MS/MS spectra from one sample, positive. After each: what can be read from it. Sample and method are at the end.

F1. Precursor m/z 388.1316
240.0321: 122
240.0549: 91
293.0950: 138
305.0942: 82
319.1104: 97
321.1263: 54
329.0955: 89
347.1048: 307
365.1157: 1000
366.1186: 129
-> No annotation. Elutes at 4.3 min.

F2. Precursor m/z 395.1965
57.0703: 42 = C4H9+
81.0701: 54 = C6H9+
95.0858: 45 = C7H11+
105.0702: 115 = C8H9+
107.0493: 427 = C7H7O+
159.1165: 76 = C12H15+
229.1329: 246 = C14H17N2O+ (loss of C9H10O3)
289.1545: 1000 = C16H21N2O3+ (loss of C7H6O)
290.1605: 50
395.1979: 42 = C23H27N2O4+ precursor
-> C23H27N2O4+; most likely C23H26N2O4 as [M+H]+. No structure assigned. Estimated probability 0.94. Elutes at 4.7 min.

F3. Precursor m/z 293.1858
83.0858: 48 = C6H11+
108.0809: 359 = C7H10N+ (loss of C9H15NO3)
126.0915: 65 = C7H12NO+ (loss of C9H13NO2)
150.0916: 152 = C9H12NO+ (loss of C7H13NO2)
168.1022: 1000 = C9H14NO2+ (loss of C7H11NO)
169.1057: 35
204.1390: 35
275.1757: 53 = C16H23N2O2+ (loss of H2O)
293.1861: 46 = C16H25N2O3+ precursor
-> The ion is C16H25N2O3+. Estimated probability 0.98. Elutes at 3.7 min.

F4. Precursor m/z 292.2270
83.0857: 42 = C6H11+
84.0809: 27
108.0808: 265 = C7H10N+ (loss of C11H20O2)
126.0913: 67 = C7H12NO+ (loss of C11H18O)
150.0916: 93 = C9H12NO+ (loss of C9H18O)
166.0866: 31
168.1022: 916 = C9H14NO2+ (loss of C9H16)
204.1381: 142 = C13H18NO+ (loss of C5H12O)
222.1494: 74 = C13H20NO2+ (loss of C5H10)
292.2271: 1000 = C18H30NO2+ precursor
-> The ion is C18H30NO2+. Estimated probability 0.99. Elutes at 3.7 min.

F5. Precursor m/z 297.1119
105.0697: 29
107.0493: 64 = C7H7O+ (loss of C11H10O3)
121.0652: 23
123.0442: 35
133.0650: 1000 = C9H9O+ (loss of C9H8O3)
165.0551: 127 = C9H9O3+ (loss of C9H8O)
275.0579: 204
279.1015: 100 = C18H15O3+ (loss of H2O)
297.1119: 279 = C18H17O4+ precursor
-> The ion is C18H17O4+. Estimated probability 1.00. Elutes at 3.6 min.

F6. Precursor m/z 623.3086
142.0864: 586 = C7H12NO2+
148.0760: 1000 = C9H10NO+
166.0862: 582 = C9H12NO2+
289.1545: 252 = C16H21N2O3+
291.1703: 232 = C16H23N2O3+
299.1395: 285 = C17H19N2O3+
313.1534: 583 = C18H21N2O3+
314.1626: 263 = C18H22N2O3+•
339.1334: 411 = C19H19N2O4+
454.2343: 638 = C25H32N3O5+ (loss of C8H11NO3)
-> C33H43N4O8+; most likely C33H42N4O8 as [M+H]+. No structure assigned. Estimated probability 0.93. Elutes at 3.6 min.

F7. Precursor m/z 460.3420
69.0701: 25
93.0698: 139 = C7H9+
95.0858: 36
96.0807: 25
124.1122: 1000 = C8H14N+
142.1229: 536 = C8H16NO+
238.1443: 46 = C13H20NO3+
239.1498: 31
460.3426: 773 = C28H46NO4+ precursor
-> The ion is C28H46NO4+. Estimated probability 0.98. Elutes at 4.8 min.

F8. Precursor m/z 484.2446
83.0858: 69 = C6H11+
126.0913: 129 = C7H12NO+
152.0707: 110 = C8H10NO2+
180.1012: 48 = C10H14NO2+
194.1175: 53 = C11H16NO2+
271.1436: 64 = C16H19N2O2+
331.1649: 279 = C18H23N2O4+ (loss of C8H11NO2)
359.1607: 1000 = C19H23N2O5+ (loss of C7H11NO)
359.1996: 41
360.1640: 49
-> The ion is C26H34N3O6+. Likely class: Tetrapyrroles and derivatives. Estimated probability 0.98. Elutes at 4.0 min.

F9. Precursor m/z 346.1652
60.0448: 515 = C2H6NO+
180.1019: 757 = C10H14NO2+ (loss of C9H10O3)
238.1239: 608 = C16H16NO+ (loss of C3H8O4)
250.1239: 342 = C17H16NO+ (loss of C2H8O4)
256.1331: 799 = C16H18NO2+ (loss of C3H6O3)
268.1344: 1000 = C17H18NO2+ (loss of C2H6O3)
282.1498: 311 = C18H20NO2+ (loss of CH2O2 + H2O)
286.1430: 591 = C17H20NO3+ (loss of C2H4O2)
292.1336: 331 = C19H18NO2+ (loss of 3 H2O)
346.1672: 756 = C19H24NO5+ precursor
-> C19H24NO5+; most likely C19H23NO5 as [M+H]+. No structure assigned. Estimated probability 0.70. Elutes at 3.8 min.

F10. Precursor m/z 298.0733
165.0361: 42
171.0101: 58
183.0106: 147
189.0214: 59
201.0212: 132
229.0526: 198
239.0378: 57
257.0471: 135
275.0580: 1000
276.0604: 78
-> Unassigned. Elutes at 3.6 min.

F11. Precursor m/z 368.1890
79.0544: 149 = C6H7+
81.0701: 133 = C6H9+
86.0061: 146 = C3H4NS+
91.0543: 173 = C7H7+
93.0701: 161 = C7H9+
116.0708: 440 = C5H10NO2+
132.0115: 1000 = C4H6NO2S+
308.1675: 739 = C17H26NO2S+ (loss of C2H4O2)
322.1836: 674 = C18H28NO2S+ (loss of CH2O2)
368.1895: 805 = C19H30NO4S+ precursor
-> C19H30NO4S+; most likely C19H29NO4S as [M+H]+. No structure assigned. Estimated probability 0.91. Elutes at 4.6 min.

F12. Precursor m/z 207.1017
55.0548: 1000 = C4H7+ (loss of C8H8O3)
133.1014: 97 = C10H13+ (loss of C2H2O3)
135.0448: 204 = C8H7O2+ (loss of C4H8O)
139.0390: 93 = C7H7O3+ (loss of C5H8)
153.0548: 888 = C8H9O3+ (loss of C4H6)
165.0549: 808 = C9H9O3+ (loss of C3H6)
184.9695: 89
189.0912: 289 = C12H13O2+ (loss of H2O)
189.1277: 95
207.1014: 254 = C12H15O3+ precursor
-> The ion is C12H15O3+. Estimated probability 0.99. Elutes at 3.6 min.

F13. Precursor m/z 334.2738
58.0656: 151 = C3H8N+
83.0854: 28 = C6H11+
91.0543: 495 = C7H7+
119.0856: 26 = C9H11+
124.0756: 69 = C7H10NO+
166.0865: 634 = C9H12NO2+ (loss of C12H24)
210.1129: 218
242.2115: 261 = C14H28NO2+ (loss of C7H8)
311.0829: 93
334.2740: 1000 = C21H36NO2+ precursor
-> C21H36NO2+; most likely C21H36NO2 as [M]+. No structure assigned. Estimated probability 0.94. Elutes at 4.4 min.
Chance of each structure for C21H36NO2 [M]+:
C[N+](C)(CCCCCCCCCCCC(=O)O)Cc1ccccc1 (in silico), p=18%
not listed, p=82%

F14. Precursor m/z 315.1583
81.0700: 89 = C6H9+
85.0652: 85 = C5H9O+
201.0911: 301 = C13H13O2+ (loss of C6H10O2)
203.0697: 119 = C12H11O3+ (loss of C7H12O)
217.0864: 1000 = C13H13O3+ (loss of C6H10O)
251.1437: 90 = C18H19O+ (loss of CH2O2 + H2O)
269.1541: 299 = C18H21O2+ (loss of CH2O2)
297.1483: 412 = C19H21O3+ (loss of H2O)
297.1822: 117
315.1608: 275 = C19H23O4+ precursor
-> The ion is C19H23O4+. Estimated probability 1.00. Elutes at 4.4 min.

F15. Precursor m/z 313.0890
83.0855: 12
99.0441: 146 = C5H7O2+
127.0498: 11
155.0316: 333 = C5H8NaO4+ (loss of C7H10O4)
159.0654: 443 = C7H11O4+ (loss of C5H7NaO4)
181.0473: 296 = C7H10NaO4+ (loss of C5H8O4)
182.0509: 12
262.7334: 11
308.8990: 31
313.0892: 1000 = C12H18NaO8+ precursor
-> C12H18NaO8+; most likely C12H18O8 as [M+Na]+. No structure assigned. Estimated probability 0.99. Elutes at 3.6 min.
Chance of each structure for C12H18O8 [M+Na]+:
COC(=O)CCC(=O)OCCOC(=O)CCC(=O)OC, p=17%
2-(2-acetyloxypropanoyloxy)ethyl 2-acetyloxypropanoate, CC(=O)OC(C)C(=O)OCCOC(=O)C(C)OC(C)=O, p=11%
2,3-diacetyloxypropyl 2-acetyloxypropanoate, CC(=O)OCC(COC(=O)C(C)OC(C)=O)OC(C)=O, p=10%
2-(3-acetyloxypropanoyloxy)ethyl 3-acetyloxypropanoate, CC(=O)OCCC(=O)OCCOC(=O)CCOC(C)=O, p=9%
not listed, p=53%

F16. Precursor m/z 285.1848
95.0858: 115 = C7H11+ (loss of C12H14O2)
107.0857: 149 = C8H11+ (loss of C11H14O2)
131.0860: 137 = C10H11+ (loss of C9H14O2)
145.1016: 145 = C11H13+ (loss of C8H12O2)
183.1174: 196 = C14H15+ (loss of C5H10O2)
197.1324: 131 = C15H17+ (loss of C4H8O2)
211.1484: 143 = C16H19+ (loss of C3H6O2)
229.1232: 136 = C15H17O2+ (loss of C4H8)
239.1797: 595 = C18H23+ (loss of CH2O2)
285.1855: 1000 = C19H25O2+ precursor
-> The ion is C19H25O2+. Estimated probability 1.00. Elutes at 3.7 min.

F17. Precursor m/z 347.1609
84.0813: 59 = C5H10N+
108.0447: 71 = C6H6NO+
166.0869: 50 = C9H12NO2+ (loss of C9H11NO3)
180.1022: 867 = C10H14NO2+ (loss of C8H9NO3)
214.1101: 87
240.0561: 95
269.1302: 105 = C16H17N2O2+ (loss of C2H6O3)
287.1393: 1000 = C16H19N2O3+ (loss of C2H4O2)
329.1495: 98 = C18H21N2O4+ (loss of H2O)
347.1584: 621 = C18H23N2O5+ precursor
-> The ion is C18H23N2O5+. Estimated probability 0.92. Elutes at 3.7 min.

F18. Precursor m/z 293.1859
83.0856: 21
108.0808: 323 = C7H10N+ (loss of C9H15NO3)
126.0915: 66 = C7H12NO+ (loss of C9H13NO2)
150.0914: 133 = C9H12NO+ (loss of C7H13NO2)
151.1120: 23
168.1021: 1000 = C9H14NO2+ (loss of C7H11NO)
169.1053: 44
275.1753: 46 = C16H23N2O2+ (loss of H2O)
293.1846: 58 = C16H25N2O3+ precursor
-> The ion is C16H25N2O3+. Estimated probability 0.98. Elutes at 4.2 min.

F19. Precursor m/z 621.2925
140.0708: 637 = C7H10NO2+
148.0758: 640 = C9H10NO+
164.0709: 625 = C9H10NO2+
287.1391: 606 = C16H19N2O3+
297.1237: 475 = C17H17N2O3+
311.1388: 1000 = C18H19N2O3+
313.1549: 874 = C18H21N2O3+
337.1193: 435 = C19H17N2O4+
339.1344: 667 = C19H19N2O4+
452.2191: 953 = C25H30N3O5+ (loss of C8H11NO3)
-> C33H41N4O8+; most likely C33H40N4O8 as [M+H]+. No structure assigned. Estimated probability 0.97. Elutes at 3.6 min.

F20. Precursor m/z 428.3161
81.0337: 22 = C5H5O+
100.0758: 47 = C5H10NO+
110.0598: 10
128.0707: 271 = C6H10NO2+
140.1071: 22 = C8H14NO+
156.1023: 27 = C8H14NO2+
161.1326: 47 = C12H17+
271.2057: 40 = C19H27O+ (loss of C8H15NO2)
273.2218: 10
428.3163: 1000 = C27H42NO3+ precursor
-> C27H42NO3+; most likely C27H41NO3 as [M+H]+. No structure assigned. Estimated probability 0.75. Elutes at 4.0 min.

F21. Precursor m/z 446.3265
83.0857: 42 = C6H11+
126.0913: 26
128.0710: 41 = C6H10NO2+
168.1032: 28
192.1014: 34
271.2068: 141 = C19H27O+ (loss of C8H17NO3)
273.2179: 30
428.3168: 1000 = C27H42NO3+ (loss of H2O)
429.3205: 120
446.3250: 148 = C27H44NO4+ precursor
-> The ion is C27H44NO4+. Estimated probability 1.00. Elutes at 3.9 min.

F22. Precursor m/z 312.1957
55.0548: 75 = C4H7+
59.0496: 9
83.0494: 31 = C5H7O+
98.1148: 9
101.0599: 66 = C5H9O2+
168.0811: 13
212.1438: 399 = C15H18N+ (loss of C5H8O2)
213.1471: 46
296.9563: 8
312.1957: 1000 = C20H26NO2+ precursor
-> The ion is C20H26NO2+. Estimated probability 0.99. Elutes at 3.9 min.

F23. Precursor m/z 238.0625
84.9598: 61
137.0154: 77 = C8H6Cl+ (loss of C4H7NO2)
142.0652: 146 = C10H8N+ (loss of C2H5ClO2)
143.0733: 63
165.0103: 260 = C9H6ClO+ (loss of C3H7NO)
170.0602: 624 = C11H8NO+ (loss of CH5ClO)
178.0420: 175 = C10H9ClN+ (loss of C2H4O2)
202.0867: 95 = C12H12NO2+ (loss of HCl)
206.0369: 1000 = C11H9ClNO+ (loss of CH4O)
238.0632: 375 = C12H13ClNO2+ precursor
-> C12H13ClNO2+; most likely C12H12ClNO2 as [M+H]+. No structure assigned. Estimated probability 0.97. Elutes at 4.3 min.

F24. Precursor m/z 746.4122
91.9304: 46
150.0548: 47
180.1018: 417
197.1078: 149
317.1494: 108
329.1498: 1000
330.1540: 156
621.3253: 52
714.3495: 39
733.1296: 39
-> No confident match or formula. Elutes at 4.2 min.

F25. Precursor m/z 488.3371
70.0653: 147 = C4H8N+
100.0758: 137 = C5H10NO+
121.0650: 175 = C8H9O+
161.1327: 379 = C12H17+
271.2057: 541 = C19H27O+
381.2797: 289 = C26H37O2+ (loss of C3H9NO3)
410.3080: 292 = C27H40NO2+ (loss of C2H6O3)
428.3159: 1000 = C27H42NO3+ (loss of C2H4O2)
429.3188: 181
488.3377: 567 = C29H46NO5+ precursor
-> C29H46NO5+; most likely C29H45NO5 as [M+H]+. No structure assigned. Estimated probability 0.92. Elutes at 4.5 min.

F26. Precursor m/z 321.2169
55.0548: 24
83.0857: 48 = C6H11+
126.0914: 73 = C7H12NO+ (loss of C11H17NO2)
136.1122: 350 = C9H14N+ (loss of C9H15NO3)
178.1229: 77 = C11H16NO+ (loss of C7H13NO2)
196.1334: 1000 = C11H18NO2+ (loss of C7H11NO)
197.1367: 66
261.1963: 167 = C16H25N2O+ (loss of C2H4O2)
321.2173: 77 = C18H29N2O3+ precursor
-> Tentative composition C18H29N2O3+. Estimated probability 0.81. Elutes at 4.3 min.

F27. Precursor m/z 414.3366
84.0809: 65 = C5H10N+
112.0758: 320 = C6H10NO+
124.1121: 26 = C8H14N+
147.1167: 16 = C11H15+
159.1169: 16 = C12H15+
161.1326: 46 = C12H17+
168.1017: 16 = C9H14NO2+
255.2109: 24 = C19H27+ (loss of C8H17NO2)
273.2207: 39 = C19H29O+ (loss of C8H15NO)
414.3370: 1000 = C27H44NO2+ precursor
-> C27H44NO2+; most likely C27H43NO2 as [M+H]+. No structure assigned. Estimated probability 0.81. Elutes at 4.1 min.
Chance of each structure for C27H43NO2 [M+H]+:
CC1C=CC2(NC1)OC1CC3C4CCC5CC(O)CCC5(C)C4CCC3(C)C1C2C (in silico), p=11%
CC1CNC2=C(C1)OC1CC3C4CCC5CC(O)CCC5(C)C4CCC3(C)C1C2C, p=6%
CC1CN=C(C(C)C2CCC3C4CCC5CC(O)CCC5(C)C4CCC23C)C(=O)C1, p=5%
not listed, p=78%

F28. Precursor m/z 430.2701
81.0701: 130 = C6H9+
83.0861: 78 = C6H11+
95.0857: 89 = C7H11+
119.0858: 209 = C9H11+
126.0913: 86 = C7H12NO+
138.0913: 101 = C8H12NO+
168.1019: 165 = C9H14NO2+
180.1021: 1000 = C10H14NO2+
273.2200: 73
305.1855: 241 = C17H25N2O3+ (loss of C7H11NO)
-> The ion is C24H36N3O4+. Estimated probability 0.96. Elutes at 4.5 min.

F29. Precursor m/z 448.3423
100.0759: 73 = C5H10NO+
128.0708: 77 = C6H10NO2+
156.1024: 60 = C8H14NO2+
161.1324: 174 = C12H17+
255.2114: 135 = C19H27+ (loss of C8H19NO4)
273.2217: 323 = C19H29O+ (loss of C8H17NO3)
383.2972: 69
430.3322: 1000 = C27H44NO3+ (loss of H2O)
431.3371: 168
448.3433: 369 = C27H46NO4+ precursor
-> The ion is C27H46NO4+. Estimated probability 1.00. Elutes at 3.7 min.

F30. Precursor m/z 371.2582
107.0861: 119 = C8H11+
145.1014: 1000 = C11H13+
197.1329: 109 = C15H17+ (loss of C9H18O3)
199.1481: 101 = C15H19+ (loss of C9H16O3)
213.1634: 121 = C16H21+ (loss of C8H14O3)
307.2422: 309 = C23H31+ (loss of CH2O2 + H2O)
325.2523: 781 = C23H33O+ (loss of CH2O2)
326.2574: 118
353.2487: 498 = C24H33O2+ (loss of H2O)
371.2593: 824 = C24H35O3+ precursor
-> The ion is C24H35O3+. Estimated probability 1.00. Elutes at 4.0 min.

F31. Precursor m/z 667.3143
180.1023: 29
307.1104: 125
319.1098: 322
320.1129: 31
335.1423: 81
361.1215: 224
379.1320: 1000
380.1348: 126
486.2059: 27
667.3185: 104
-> No confident match or formula. Elutes at 4.1 min.

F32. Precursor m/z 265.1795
67.0546: 207 = C5H7+ (loss of C11H18O3)
79.0544: 85 = C6H7+ (loss of C10H18O3)
81.0701: 188 = C6H9+ (loss of C10H16O3)
93.0699: 89 = C7H9+ (loss of C9H16O3)
95.0856: 283 = C7H11+ (loss of C9H14O3)
107.0859: 85 = C8H11+ (loss of C8H14O3)
109.1013: 189 = C8H13+ (loss of C8H12O3)
139.0755: 1000 = C8H11O2+ (loss of C8H14O)
153.0912: 536 = C9H13O2+ (loss of C7H12O)
265.1796: 270 = C16H25O3+ precursor
-> The ion is C16H25O3+. Estimated probability 1.00. Elutes at 4.6 min.

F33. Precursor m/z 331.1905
95.0856: 108 = C7H11+
126.0918: 81
131.0859: 95 = C10H11+
147.0445: 312 = C9H7O2+ (loss of C11H20O2)
239.1812: 152
257.1911: 108 = C18H25O+ (loss of C2H2O3)
285.1845: 677 = C19H25O2+ (loss of CH2O2)
286.1871: 75
303.1963: 149 = C19H27O3+ (loss of CO)
331.1896: 1000 = C20H27O4+ precursor
-> The ion is C20H27O4+. Estimated probability 1.00. Elutes at 3.9 min.

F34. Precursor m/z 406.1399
126.0913: 51 = C7H12NO+
263.0814: 1000 = C16H11N2O2+ (loss of C6H9NO3)
268.8387: 56
281.0921: 485 = C16H13N2O3+ (loss of C6H7NO2)
309.0860: 774 = C17H13N2O4+ (loss of C5H7NO)
388.1281: 103 = C22H18N3O4+ (loss of H2O)
406.1386: 336 = C22H20N3O5+ precursor
-> C22H20N3O5+; most likely C22H19N3O5 as [M+H]+. No structure assigned. Estimated probability 0.96. Elutes at 4.2 min.
Chance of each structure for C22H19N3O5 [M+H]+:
O=C(O)C1CCCN1C(=O)c1cc2c([nH]c3ccccc32)c(-c2ccc(CO)o2)n1 (in silico), p=21%
not listed, p=79%

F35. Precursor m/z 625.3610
83.0857: 198 = C6H11+
126.0919: 115 = C7H12NO+
180.1018: 108 = C10H14NO2+
285.1604: 101 = C17H21N2O2+
301.1559: 531 = C17H21N2O3+
343.1651: 440 = C19H23N2O4+
344.1742: 902
468.2496: 1000 = C26H34N3O5+ (loss of C8H15NO2)
593.3354: 623 = C33H45N4O6+ (loss of CH4O)
594.3395: 96
-> C34H49N4O7+; most likely C34H48N4O7 as [M+H]+. No structure assigned. Likely class: Tetrapyrroles and derivatives. Estimated probability 0.97. Elutes at 3.8 min.

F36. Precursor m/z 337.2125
83.0858: 76 = C6H11+
122.0962: 77 = C8H12N+
126.0914: 133 = C7H12NO+
134.0966: 210 = C9H12N+
152.1070: 568 = C9H14NO+ (loss of C9H15NO3)
182.1178: 151 = C10H16NO2+ (loss of C8H13NO2)
194.1180: 1000 = C11H16NO2+ (loss of C7H13NO2)
212.1286: 979 = C11H18NO3+ (loss of C7H11NO)
319.2021: 132 = C18H27N2O3+ (loss of H2O)
337.2120: 59 = C18H29N2O4+ precursor
-> Ion C18H29N2O4+; neutral C18H28N2O4, RDBE 6; structure open. Elutes at 3.7 min.

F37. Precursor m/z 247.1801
55.0548: 43 = C4H7+ (loss of C11H16N2O)
83.0857: 112 = C6H11+ (loss of C9H12N2O)
108.0808: 27
121.0887: 62
122.0966: 1000 = C8H12N+ (loss of C7H11NO)
123.1000: 39
126.0915: 149 = C7H12NO+ (loss of C8H11N)
247.1808: 365 = C15H23N2O+ precursor
-> The ion is C15H23N2O+. Estimated probability 0.98. Elutes at 4.1 min.

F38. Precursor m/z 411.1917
81.0701: 218 = C6H9+
83.0858: 80 = C6H11+
109.1016: 77 = C8H13+
117.0701: 91 = C9H9+
126.0910: 89 = C7H12NO+
157.1019: 70 = C12H13+
190.0865: 753 = C11H12NO2+
351.1707: 1000 = C21H23N2O3+ (loss of C2H4O2)
352.1743: 246
411.1921: 352 = C23H27N2O5+ precursor
-> C23H27N2O5+; most likely C23H26N2O5 as [M+H]+. No structure assigned. Likely class: Carboxylic acids and derivatives. Estimated probability 0.97. Elutes at 3.8 min.
Chance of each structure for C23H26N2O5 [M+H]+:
COC(=O)C(CCc1ccccc1)NC1CCc2ccccc2N(CC(=O)O)C1=O (in silico), p=19%
Quinaprilat, CC(NC(CCc1ccccc1)C(=O)O)C(=O)N1Cc2ccccc2CC1C(=O)O, p=13%
not listed, p=68%

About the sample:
Sample origin: Homo sapiens
Acquired on: Q Exactive
Material: feces
Method: C18 RP-UHPLC Q Exactive positive
Project: Mass Spectrometric Assessment of Swabs Used for Sample Collection
Tags: Swab, metabolomics, GNPS, feces
